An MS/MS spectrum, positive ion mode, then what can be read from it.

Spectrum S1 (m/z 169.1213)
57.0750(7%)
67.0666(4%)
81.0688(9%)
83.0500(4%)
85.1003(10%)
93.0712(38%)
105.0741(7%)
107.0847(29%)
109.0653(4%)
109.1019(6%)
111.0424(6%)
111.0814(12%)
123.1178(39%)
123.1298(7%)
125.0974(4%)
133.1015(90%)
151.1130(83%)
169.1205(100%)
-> The ion is C10H17O2+. Confidence 0.92. RT 918 s.
Annotated peaks: m/z 169.1205 C10H17O2+ precursor; m/z 151.1130 C10H15O+ (loss of H2O); m/z 133.1015 C10H13+ (loss of 2 H2O); m/z 125.0974 C8H13O+ (loss of C2H4O); m/z 123.1178 C9H15+ (loss of CH2O2); m/z 111.0814 C7H11O+ (loss of C3H6O); m/z 111.0424 C6H7O2+ (loss of C4H10); m/z 109.1019 C8H13+ (loss of C2H4O2); m/z 109.0653 C7H9O+ (loss of C3H8O); m/z 107.0847 C8H11+ (loss of C2H6O2); m/z 93.0712 C7H9+ (loss of C3H8O2); m/z 85.1003 C6H13+ (loss of C4H4O2); m/z 83.0500 C5H7O+ (loss of C5H10O); m/z 81.0688 C6H9+ (loss of C4H8O2)

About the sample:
Instrument: TripleTOF 5600
Method: TripleTOF 5600+ positive, Phenyl-Hexyl nanoLC
Material: culture medium
Treatment: 1 M NaCl (optimal)
Run type: medium control
Study: Untargeted Metabolomics of cell-free extracts from Aspergillus sydowii grown under low- and high-salt conditions
